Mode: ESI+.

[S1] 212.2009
- 81.0699,1
- 83.0493,59 [C5H7O+]
- 105.0336,1
- 106.0370,3
- 128.0706,1
- 128.1434,1
- 130.1591,50 [C8H20N+ (loss of C5H6O)]
- 149.0598,1
- 150.0632,5
- 156.1022,3
- 156.1384,3 [C9H18NO+ (loss of C4H8)]
- 180.0890,2
- 212.2010,100 [precursor]
Annotation?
Likely formula C13H25NO ([M+H]+, ion C13H26NO+). Confidence 0.99. RT 10.1 min.
Chance of each structure for C13H25NO [M+H]+: CCCCCCCCNC(=O)C=C(C)C (in silico): 0.14; N,N-dibutyl-3-methylbut-2-enamide, CCCCN(CCCC)C(=O)C=C(C)C: 0.07; something else: 0.79

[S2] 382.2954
- 89.0598,36
- 95.0856,22 [C7H11+]
- 107.0855,36 [C8H11+]
- 109.1012,22 [C8H13+]
- 121.1012,24
- 149.0962,31 [C10H13O+]
- 154.1227,95 [C9H16NO+]
- 167.1067,35 [C10H15O2+]
- 172.1332,79 [C9H18NO2+]
- 203.0834,30
- 314.2480,25 [C21H32NO+ (loss of CH8O3)]
- 332.2585,88 [C21H34NO2+ (loss of CH6O2)]
- 350.2692,100 [C21H36NO3+ (loss of CH4O)]
- 382.3007,23
Identity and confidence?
The ion is C22H40NO4+. Confidence 0.97. RT 10.1 min.

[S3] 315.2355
- 81.0701,5 [C6H9+]
- 83.0857,2
- 93.0699,3
- 95.0855,6 [C7H11+]
- 101.0420,2
- 105.0335,19
- 107.0856,3
- 109.1012,4 [C8H13+]
- 111.0441,2
- 121.1012,4
- 135.1168,2
- 149.0598,100
- 297.2245,3
- 315.2351,26 [precursor]
Identity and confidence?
Precursor ion composition C18H35O2S+; no structure assigned. RT 10.0 min.

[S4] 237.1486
- 107.0855,29 [C8H11+]
- 119.0856,30 [C9H11+]
- 121.1012,30
- 133.1012,22 [C10H13+]
- 145.1012,27 [C11H13+ (loss of C3H8O3)]
- 153.0910,44 [C9H13O2+ (loss of C5H8O)]
- 159.1169,38 [C12H15+ (loss of C2H6O3)]
- 161.1325,82 [C12H17+ (loss of C2H4O3)]
- 173.1326,32 [C13H17+ (loss of CH2O2 + H2O)]
- 201.1638,70
- 209.1536,23 [C13H21O2+ (loss of CO)]
- 219.1385,31 [C14H19O2+ (loss of H2O)]
- 219.1740,33
- 237.1486,100 [precursor]
Best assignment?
The ion is C14H21O3+. Confidence 1.00. RT 10.0 min.

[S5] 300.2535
- 81.0700,12 [C6H9+]
- 97.1012,11 [C7H13+]
- 109.1012,56 [C8H13+]
- 111.1168,12 [C8H15+]
- 121.1011,16
- 127.1117,94 [C8H15O+]
- 139.1117,52 [C9H15O+]
- 155.1067,29 [C9H15O2+]
- 156.1383,100 [C9H18NO+]
- 172.1332,41 [C9H18NO2+]
- 173.1172,39 [C9H17O3+]
- 174.1488,12 [C9H20NO2+]
- 283.2268,20 [C17H31O3+ (loss of NH3)]
- 300.2524,14 [precursor]
Best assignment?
The ion is C17H34NO3+. Confidence 0.99. RT 10.1 min.

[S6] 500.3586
- 93.0700,5 [C7H9+]
- 95.0856,5 [C7H11+]
- 107.0856,6 [C8H11+]
- 109.1013,10 [C8H13+]
- 137.0962,6 [C9H13O+]
- 154.1228,100 [C9H16NO+]
- 163.0755,5 [C10H11O2+]
- 226.1802,6 [C13H24NO2+]
- 274.2015,34 [C14H28NO4+]
- 332.3169,5 [C19H42NO3+]
- 362.2694,24
- 380.2800,5 [C22H38NO4+]
- 424.3060,7 [C24H42NO5+ (loss of C3H8O2)]
- 482.3476,6 [C27H48NO6+ (loss of H2O)]
What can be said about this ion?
Likely formula C27H49NO7 ([M+H]+, ion C27H50NO7+). Confidence 0.94. RT 10.0 min.

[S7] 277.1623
- 83.0857,3 [C6H11+]
- 107.0855,3 [C8H11+]
- 149.0420,3 [C9H9S+]
- 151.0576,3 [C9H11S+]
- 161.0420,7 [C10H9S+]
- 163.0577,5 [C10H11S+]
- 175.0577,14 [C11H11S+]
- 177.0733,6 [C11H13S+]
- 189.0733,21 [C12H13S+ (loss of C5H12O)]
- 191.0891,3 [C12H15S+ (loss of C5H10O)]
- 203.0889,24 [C13H15S+ (loss of C4H10O)]
- 217.1048,14 [C14H17S+ (loss of C3H8O)]
- 231.1201,3 [C15H19S+ (loss of C2H6O)]
- 277.1621,100 [precursor]
What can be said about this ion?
The ion is C17H25OS+. Confidence 0.91. RT 10.2 min.

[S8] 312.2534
- 81.0701,9 [C6H9+]
- 93.0700,8 [C7H9+]
- 95.0856,13 [C7H11+]
- 107.0856,9 [C8H11+]
- 109.1013,22 [C8H13+]
- 119.0856,9 [C9H11+]
- 121.1012,9
- 140.1071,9 [C8H14NO+]
- 154.1227,93 [C9H16NO+]
- 161.1326,14 [C12H17+]
- 172.1333,100 [C9H18NO2+]
- 259.2060,9 [C18H27O+ (loss of 2 H2O + NH3)]
- 267.1778,25
- 277.2158,20 [C18H29O2+ (loss of H2O + NH3)]
Identity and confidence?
The ion is C18H34NO3+. Confidence 1.00. RT 10.0 min.

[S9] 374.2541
- 93.0700,3
- 95.0492,3
- 95.0855,2
- 107.0856,4 [C8H11+]
- 109.0649,2
- 109.1012,3
- 111.0805,15 [C7H11O+]
- 123.1169,3
- 133.1014,2
- 135.0805,3
- 153.0911,100 [C9H13O2+]
- 167.1068,2
- 171.1016,30 [C9H15O3+]
- 195.1016,35 [C11H15O3+]
Which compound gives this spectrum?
Likely formula C19H32O6 ([M+NH4]+, ion C19H36NO6+). Confidence 0.91. RT 10.0 min.

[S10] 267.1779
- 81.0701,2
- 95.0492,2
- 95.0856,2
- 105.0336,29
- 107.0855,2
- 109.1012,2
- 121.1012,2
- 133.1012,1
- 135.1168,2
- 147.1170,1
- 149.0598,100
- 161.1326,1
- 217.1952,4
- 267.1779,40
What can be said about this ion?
Unassigned. RT 10.1 min.

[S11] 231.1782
- 77.0058,7 [C2H5OS+]
- 81.0701,5 [C6H9+]
- 83.0857,11 [C6H11+]
- 87.0264,7 [C4H7S+]
- 95.0856,5 [C7H11+]
- 97.1012,11 [C7H13+]
- 109.1012,4 [C8H13+]
- 111.1169,5 [C8H15+]
- 115.0577,4 [C6H11S+]
- 129.0733,4 [C7H13S+]
- 143.0864,3
- 157.1014,7
- 171.1169,4
- 231.1777,100 [precursor]
What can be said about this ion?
Likely formula C13H26OS ([M+H]+, ion C13H27OS+). Confidence 0.94. RT 10.0 min.

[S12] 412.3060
- 93.0700,33 [C7H9+]
- 95.0856,22 [C7H11+]
- 107.0856,33 [C8H11+]
- 109.1013,20 [C8H13+]
- 121.1013,22
- 125.0962,22 [C8H13O+]
- 139.1120,17 [C9H15O+]
- 153.0912,31 [C9H13O2+]
- 154.1228,68 [C9H16NO+]
- 168.1385,21 [C10H18NO+]
- 172.1334,21 [C9H18NO2+]
- 186.1490,100 [C10H20NO2+]
- 362.2696,19 [C22H36NO3+ (loss of CH6O2)]
- 394.2959,40 [C23H40NO4+ (loss of H2O)]
Annotation?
Likely formula C23H41NO5 ([M+H]+, ion C23H42NO5+). Confidence 0.85. RT 10.1 min.

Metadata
Source given for the study: environmental samples
Instrument: Q Exactive
Study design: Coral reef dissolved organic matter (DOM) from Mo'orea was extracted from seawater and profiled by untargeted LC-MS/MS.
Material: seawater DOM (PPL extract)
Method: Q Exactive LC-MS/MS, PPL extract
Setting: coral reef, Mo'orea
Study: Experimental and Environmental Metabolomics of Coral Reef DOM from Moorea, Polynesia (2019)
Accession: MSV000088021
